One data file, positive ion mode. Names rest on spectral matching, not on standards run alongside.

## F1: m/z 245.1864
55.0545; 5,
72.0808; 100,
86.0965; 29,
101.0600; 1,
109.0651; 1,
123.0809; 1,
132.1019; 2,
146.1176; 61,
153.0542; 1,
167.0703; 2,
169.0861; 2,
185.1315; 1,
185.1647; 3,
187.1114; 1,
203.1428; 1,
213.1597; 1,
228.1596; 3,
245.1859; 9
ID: C12H25N2O3+; most likely C12H24N2O3 as [M+H]+. No structure assigned. Class: Carboxylic acids and derivatives. Estimated probability 0.99. Elutes at 219 s.
Peak assignments: 55.0545 C4H7+; 72.0808 C4H10N+; 86.0965 C5H12N+; 146.1176 C7H16NO2+ (C5H9NO lost); 245.1859 precursor

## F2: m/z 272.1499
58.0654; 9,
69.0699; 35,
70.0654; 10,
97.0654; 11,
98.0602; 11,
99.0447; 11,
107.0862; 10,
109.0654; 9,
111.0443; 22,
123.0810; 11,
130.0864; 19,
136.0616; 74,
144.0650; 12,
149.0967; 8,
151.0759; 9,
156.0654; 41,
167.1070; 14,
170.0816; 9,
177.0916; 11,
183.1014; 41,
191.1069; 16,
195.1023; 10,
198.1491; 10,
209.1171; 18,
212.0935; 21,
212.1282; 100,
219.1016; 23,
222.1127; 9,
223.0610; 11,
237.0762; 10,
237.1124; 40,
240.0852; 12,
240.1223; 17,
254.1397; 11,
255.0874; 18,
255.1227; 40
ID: Composition C13H22NO5+; not identified further. Estimated probability 0.99. Elutes at 220 s.
Peak assignments: 58.0654 C3H8N+; 69.0699 C5H9+; 70.0654 C4H8N+; 97.0654 C6H9O+; 98.0602 C5H8NO+; 99.0447 C5H7O2+; 107.0862 C8H11+; 109.0654 C7H9O+; 111.0443 C6H7O2+; 130.0864 C6H12NO2+; 144.0650 C6H10NO3+; 149.0967 C10H13O+; 151.0759 C9H11O2+; 156.0654 C7H10NO3+; 167.1070 C10H15O2+; 170.0816 C8H12NO3+; 177.0916 C11H13O2+ (C2H9NO3 lost); 183.1014 C10H15O3+ (C3H7NO2 lost); 191.1069 C12H15O2+ (CH7NO3 lost); 195.1023 C11H15O3+ (C2H7NO2 lost); 198.1491 C11H20NO2+ (C2H2O3 lost); 209.1171 C12H17O3+ (CH5NO2 lost); 212.1282 C11H18NO3+ (C2H4O2 lost); 219.1016 C13H15O3+ (2 H2O + NH3 lost); 222.1127 C12H16NO3+ (CH6O2 lost); 237.1124 C13H17O4+ (H2O + NH3 lost); 240.1223 C12H18NO4+ (CH4O lost); 254.1397 C13H20NO4+ (H2O lost); 255.1227 C13H19O5+ (NH3 lost)

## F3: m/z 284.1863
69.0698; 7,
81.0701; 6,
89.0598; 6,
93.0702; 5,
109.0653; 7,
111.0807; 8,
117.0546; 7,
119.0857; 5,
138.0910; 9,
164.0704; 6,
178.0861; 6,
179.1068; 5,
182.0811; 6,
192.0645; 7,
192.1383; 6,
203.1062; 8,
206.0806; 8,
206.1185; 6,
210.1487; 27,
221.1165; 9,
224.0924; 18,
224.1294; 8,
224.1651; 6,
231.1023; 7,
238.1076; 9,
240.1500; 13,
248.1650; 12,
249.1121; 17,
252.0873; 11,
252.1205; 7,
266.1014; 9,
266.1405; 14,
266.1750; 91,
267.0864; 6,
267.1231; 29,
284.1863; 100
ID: Composition C15H26NO4+; not identified further. Estimated probability 0.95. Elutes at 221 s.
Peak assignments: 69.0698 C5H9+; 81.0701 C6H9+; 93.0702 C7H9+; 109.0653 C7H9O+; 111.0807 C7H11O+; 117.0546 C5H9O3+; 119.0857 C9H11+; 138.0910 C8H12NO+; 179.1068 C11H15O2+; 182.0811 C9H12NO3+; 192.1383 C12H18NO+ (C3H8O3 lost); 203.1062 C13H15O2+ (C2H11NO2 lost); 206.1185 C12H16NO2+ (C3H10O2 lost); 210.1487 C12H20NO2+ (C3H6O2 lost); 221.1165 C13H17O3+ (C2H9NO lost); 224.1651 C13H22NO2+ (C2H4O2 lost); 248.1650 C15H22NO2+ (2 H2O lost); 266.1750 C15H24NO3+ (H2O lost); 284.1863 precursor

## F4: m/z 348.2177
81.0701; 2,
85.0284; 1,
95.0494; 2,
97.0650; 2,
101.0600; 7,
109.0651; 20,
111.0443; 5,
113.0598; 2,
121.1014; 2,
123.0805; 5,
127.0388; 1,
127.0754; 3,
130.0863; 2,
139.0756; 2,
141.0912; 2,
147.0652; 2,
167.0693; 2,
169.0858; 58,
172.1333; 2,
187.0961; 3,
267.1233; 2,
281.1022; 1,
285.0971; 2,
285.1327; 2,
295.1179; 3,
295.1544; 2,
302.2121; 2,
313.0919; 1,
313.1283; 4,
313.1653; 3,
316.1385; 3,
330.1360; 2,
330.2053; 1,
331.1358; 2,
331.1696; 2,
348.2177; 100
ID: Best ion formula, uncertain: C20H30NO4+. Estimated probability 0.75. Elutes at 221 s.
Peak assignments: 101.0600 C5H9O2+; 109.0651 C7H9O+; 111.0443 C6H7O2+; 127.0754 C7H11O2+; 147.0652 C6H11O4+; 169.0858 C9H13O3+; 187.0961 C9H15O4+; 348.2177 precursor

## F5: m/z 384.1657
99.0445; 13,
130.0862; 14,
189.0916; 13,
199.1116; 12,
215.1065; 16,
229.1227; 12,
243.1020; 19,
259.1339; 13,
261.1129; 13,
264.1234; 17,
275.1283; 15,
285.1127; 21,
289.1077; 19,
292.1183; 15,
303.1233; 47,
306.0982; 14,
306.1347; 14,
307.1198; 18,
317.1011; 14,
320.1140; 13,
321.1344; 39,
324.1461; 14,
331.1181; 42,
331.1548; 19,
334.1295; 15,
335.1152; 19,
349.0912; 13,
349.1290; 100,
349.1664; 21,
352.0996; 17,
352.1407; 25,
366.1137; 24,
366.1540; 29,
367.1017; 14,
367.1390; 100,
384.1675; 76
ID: Composition C18H26NO8+; not identified further. Estimated probability 1.00. Elutes at 222 s.
Peak assignments: 99.0445 C5H7O2+; 189.0916 C12H13O2+; 199.1116 C14H15O+; 215.1065 C14H15O2+; 229.1227 C15H17O2+; 243.1020 C15H15O3+; 259.1339 C16H19O3+; 261.1129 C15H17O4+; 264.1234 C14H18NO4+; 275.1283 C16H19O4+; 285.1127 C17H17O4+ (CH9NO4 lost); 289.1077 C16H17O5+ (C2H9NO3 lost); 292.1183 C15H18NO5+ (C3H8O3 lost); 303.1233 C17H19O5+ (CH7NO3 lost); 306.0982 C15H16NO6+ (C3H10O2 lost); 306.1347 C16H20NO5+ (C2H6O3 lost); 317.1011 C17H17O6+ (CH9NO2 lost); 331.1181 C18H19O6+ (2 H2O + NH3 lost); 334.1295 C17H20NO6+ (CH6O2 lost); 349.1290 C18H21O7+ (H2O + NH3 lost); 366.1540 C18H24NO7+ (H2O lost); 367.1390 C18H23O8+ (NH3 lost); 384.1675 precursor

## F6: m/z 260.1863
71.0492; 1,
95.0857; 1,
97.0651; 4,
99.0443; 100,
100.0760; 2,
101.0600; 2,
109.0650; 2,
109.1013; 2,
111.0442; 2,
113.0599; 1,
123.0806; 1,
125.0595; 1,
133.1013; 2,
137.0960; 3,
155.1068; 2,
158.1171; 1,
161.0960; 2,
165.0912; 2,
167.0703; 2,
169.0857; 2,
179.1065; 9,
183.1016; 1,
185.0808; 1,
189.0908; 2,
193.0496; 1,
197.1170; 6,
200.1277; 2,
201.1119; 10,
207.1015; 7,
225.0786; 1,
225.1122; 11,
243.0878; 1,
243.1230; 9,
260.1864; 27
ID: Composition C13H26NO4+; not identified further. Estimated probability 1.00. Elutes at 224 s.
Chance of each structure for C13H26NO4 [M]+: [4-carboxy-3-(3-methylbutanoyloxy)butyl]-trimethylazanium, CC(C)CC(=O)OC(CC[N+](C)(C)C)CC(=O)O: 0.08; (4-carboxy-3-pentanoyloxybutyl)-trimethylazanium, CCCCC(=O)OC(CC[N+](C)(C)C)CC(=O)O: 0.05; something else: 0.87
Peak assignments: 99.0443 C5H7O2+; 179.1065 C11H15O2+ (C2H11NO2 lost); 197.1170 C11H17O3+ (C2H9NO lost); 201.1119 C10H17O4+ (C3H9N lost); 260.1864 precursor

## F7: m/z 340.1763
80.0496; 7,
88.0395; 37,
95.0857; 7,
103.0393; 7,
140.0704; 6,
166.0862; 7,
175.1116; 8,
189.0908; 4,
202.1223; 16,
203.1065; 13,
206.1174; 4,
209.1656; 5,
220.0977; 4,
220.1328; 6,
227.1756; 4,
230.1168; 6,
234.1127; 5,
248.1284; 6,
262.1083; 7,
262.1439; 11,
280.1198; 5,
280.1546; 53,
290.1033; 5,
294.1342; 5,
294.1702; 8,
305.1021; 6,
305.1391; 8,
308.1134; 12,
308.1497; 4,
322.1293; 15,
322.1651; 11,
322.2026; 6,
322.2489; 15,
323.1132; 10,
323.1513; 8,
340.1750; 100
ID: C17H26NO6+; most likely C17H25NO6 as [M+H]+. No structure assigned. Estimated probability 0.85. Elutes at 224 s.
Peak assignments: 80.0496 C5H6N+; 88.0395 C3H6NO2+; 95.0857 C7H11+; 103.0393 C4H7O3+; 140.0704 C7H10NO2+; 166.0862 C9H12NO2+; 175.1116 C12H15O+; 189.0908 C12H13O2+; 202.1223 C13H16NO+; 203.1065 C13H15O2+; 206.1174 C12H16NO2+; 220.0977 C12H14NO3+; 220.1328 C13H18NO2+; 230.1168 C14H16NO2+; 234.1127 C13H16NO3+; 248.1284 C14H18NO3+ (C3H8O3 lost); 262.1083 C14H16NO4+ (C3H10O2 lost); 262.1439 C15H20NO3+ (C2H6O3 lost); 280.1546 C15H22NO4+ (C2H4O2 lost); 294.1342 C15H20NO5+ (C2H6O lost); 294.1702 C16H24NO4+ (CH2O2 lost); 305.1391 C17H21O5+ (H2O + NH3 lost); 308.1497 C16H22NO5+ (CH4O lost); 322.1651 C17H24NO5+ (H2O lost); 340.1750 precursor

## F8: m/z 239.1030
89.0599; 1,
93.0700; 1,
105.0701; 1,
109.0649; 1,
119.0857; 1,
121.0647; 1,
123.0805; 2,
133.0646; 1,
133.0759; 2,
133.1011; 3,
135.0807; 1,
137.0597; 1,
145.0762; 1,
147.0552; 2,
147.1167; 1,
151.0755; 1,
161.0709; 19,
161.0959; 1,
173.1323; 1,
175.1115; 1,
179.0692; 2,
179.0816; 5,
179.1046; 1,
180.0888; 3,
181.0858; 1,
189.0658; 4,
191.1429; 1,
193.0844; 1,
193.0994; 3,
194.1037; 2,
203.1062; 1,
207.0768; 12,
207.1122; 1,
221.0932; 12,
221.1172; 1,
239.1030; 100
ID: C11H15N2O4+; most likely C11H14N2O4 as [M+H]+. No structure assigned. Estimated probability 0.97. Elutes at 227 s.
Chance of each structure for C11H14N2O4 [M+H]+: 3-[5-(3-methoxy-3-oxopropyl)pyrazin-2-yl]propanoic acid, COC(=O)CCc1cnc(CCC(=O)O)cn1: 0.17; something else: 0.83
Peak assignments: 89.0599 C4H9O2+; 93.0700 C7H9+; 105.0701 C8H9+; 109.0649 C7H9O+; 119.0857 C9H11+; 121.0647 C8H9O+; 133.0646 C9H9O+; 133.0759 C8H9N2+; 133.1011 C10H13+; 135.0807 C9H11O+; 145.0762 C9H9N2+ (C2H6O4 lost); 147.0552 C8H7N2O+ (C3H8O3 lost); 151.0755 C9H11O2+ (C2H4N2O2 lost); 161.0709 C9H9N2O+ (C2H6O3 lost); 179.0816 C9H11N2O2+ (C2H4O2 lost); 180.0888 C9H12N2O2+•; 189.0658 C10H9N2O2+ (CH6O2 lost); 207.0768 C10H11N2O3+ (CH4O lost); 239.1030 precursor

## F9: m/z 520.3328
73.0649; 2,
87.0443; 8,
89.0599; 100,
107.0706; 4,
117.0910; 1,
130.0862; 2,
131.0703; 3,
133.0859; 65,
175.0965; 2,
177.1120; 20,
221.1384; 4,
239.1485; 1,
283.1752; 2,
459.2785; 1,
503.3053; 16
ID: [M+NH4]+ of undecaethylene glycol (C22H46O12); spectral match. OCCOCCOCCOCCOCCOCCOCCOCCOCCOCCOCCO. Belongs to Organic oxygen compounds / Organooxygen compounds. Elutes at 228 s.
Peak assignments: 73.0649 C4H9O+; 87.0443 C4H7O2+; 89.0599 C4H9O2+ (piece *CCOCCO); 131.0703 C6H11O3+; 133.0859 C6H13O3+ (piece *CCOCCOCCO); 175.0965 C8H15O4+; 177.1120 C8H17O4+ (piece *CCOCCOCCOCCO); 221.1384 C10H21O5+ (piece *CCOCCOCCOCCOCCO); 503.3053 C22H47O12+ (NH3 lost)

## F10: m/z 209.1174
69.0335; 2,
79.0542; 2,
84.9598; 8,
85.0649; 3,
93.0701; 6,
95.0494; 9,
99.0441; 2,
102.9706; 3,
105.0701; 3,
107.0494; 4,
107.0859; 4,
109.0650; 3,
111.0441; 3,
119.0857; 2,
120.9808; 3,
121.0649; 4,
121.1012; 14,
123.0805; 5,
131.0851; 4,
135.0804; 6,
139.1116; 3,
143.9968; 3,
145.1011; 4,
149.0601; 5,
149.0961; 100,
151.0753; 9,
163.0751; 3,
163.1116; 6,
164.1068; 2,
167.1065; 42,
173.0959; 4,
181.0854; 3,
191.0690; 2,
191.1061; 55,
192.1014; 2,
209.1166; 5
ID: Composition C12H17O3+; not identified further. Estimated probability 1.00. Elutes at 229 s.
Peak assignments: 93.0701 C7H9+; 95.0494 C6H7O+; 121.0649 C8H9O+ (C4H8O2 lost); 131.0851 C10H11+ (C2H6O3 lost); 135.0804 C9H11O+ (C3H6O2 lost); 145.1011 C11H13+ (CH2O2 + H2O lost); 149.0601 C9H9O2+ (C3H8O lost); 149.0961 C10H13O+ (C2H4O2 lost); 151.0753 C9H11O2+ (C3H6O lost); 163.1116 C11H15O+ (CH2O2 lost); 167.1065 C10H15O2+ (C2H2O lost); 191.1061 C12H15O2+ (H2O lost); 209.1166 precursor

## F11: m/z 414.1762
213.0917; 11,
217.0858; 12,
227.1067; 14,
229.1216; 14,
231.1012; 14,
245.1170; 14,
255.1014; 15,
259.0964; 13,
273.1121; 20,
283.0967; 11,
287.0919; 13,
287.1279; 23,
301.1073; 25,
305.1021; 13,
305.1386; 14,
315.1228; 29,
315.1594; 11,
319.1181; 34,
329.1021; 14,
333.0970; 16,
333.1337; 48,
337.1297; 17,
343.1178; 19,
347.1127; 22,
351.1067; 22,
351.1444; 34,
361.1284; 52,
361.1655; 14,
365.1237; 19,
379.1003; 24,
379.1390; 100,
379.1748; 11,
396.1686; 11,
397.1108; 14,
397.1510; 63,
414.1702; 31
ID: C19H28NO9+; most likely C19H24O9 as [M+NH4]+. No structure assigned. Estimated probability 0.97. Elutes at 232 s.
Peak assignments: 213.0917 C14H13O2+; 217.0858 C13H13O3+; 227.1067 C15H15O2+; 229.1216 C15H17O2+; 231.1012 C14H15O3+; 245.1170 C15H17O3+; 255.1014 C16H15O3+; 273.1121 C16H17O4+; 283.0967 C17H15O4+; 287.0919 C16H15O5+; 287.1279 C17H19O4+; 301.1073 C17H17O5+; 305.1021 C16H17O6+; 305.1386 C17H21O5+; 315.1228 C18H19O5+ (CH9NO4 lost); 319.1181 C17H19O6+ (C2H9NO3 lost); 329.1021 C18H17O6+ (CH11NO3 lost); 333.0970 C17H17O7+ (C2H11NO2 lost); 333.1337 C18H21O6+ (CH7NO3 lost); 343.1178 C19H19O6+ (H9NO3 lost); 347.1127 C18H19O7+ (CH9NO2 lost); 351.1067 C17H19O8+ (C2H9NO lost); 351.1444 C18H23O7+ (CH5NO2 lost); 361.1284 C19H21O7+ (2 H2O + NH3 lost); 365.1237 C18H21O8+ (CH7NO lost); 379.1390 C19H23O8+ (H2O + NH3 lost)

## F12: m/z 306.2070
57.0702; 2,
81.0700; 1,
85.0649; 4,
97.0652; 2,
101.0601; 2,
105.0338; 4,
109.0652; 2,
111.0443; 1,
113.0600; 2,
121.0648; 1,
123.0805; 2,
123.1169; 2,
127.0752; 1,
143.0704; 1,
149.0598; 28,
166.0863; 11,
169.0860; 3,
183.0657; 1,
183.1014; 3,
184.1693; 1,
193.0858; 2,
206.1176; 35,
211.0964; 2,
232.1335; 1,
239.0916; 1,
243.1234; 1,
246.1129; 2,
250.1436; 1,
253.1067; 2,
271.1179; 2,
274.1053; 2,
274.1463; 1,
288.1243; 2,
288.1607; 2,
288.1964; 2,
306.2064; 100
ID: C18H28NO3+; most likely C18H27NO3 as [M+H]+. No structure assigned. Class: Benzene and substituted derivatives. Estimated probability 0.95. Elutes at 235 s.
Chance of each structure for C18H27NO3 [M+H]+: CC1(C)CC(O)CC(C)(C)N1CCOC(=O)c1ccccc1 (in silico): 0.20; something else: 0.80
Peak assignments: 57.0702 C4H9+; 85.0649 C5H9O+; 97.0652 C6H9O+; 101.0601 C5H9O2+; 105.0338 C7H5O+; 109.0652 C7H9O+; 113.0600 C6H9O2+; 123.1169 C9H15+; 149.0598 C9H9O2+; 166.0863 C9H12NO2+; 169.0860 C9H13O3+; 183.1014 C10H15O3+; 193.0858 C11H13O3+; 206.1176 C12H16NO2+; 288.1964 C18H26NO2+ (H2O lost); 306.2064 precursor

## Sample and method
Listed for the study as a whole: environmental samples, Synechococcus
Acquired on: Q Exactive
Method: positive mode, Q Exactive, MS2 DDA
Material: marine DOM extract with 15 ug/mL algae extract added
Project: DOM LCMS Interlab Ring Trial - Lab 2
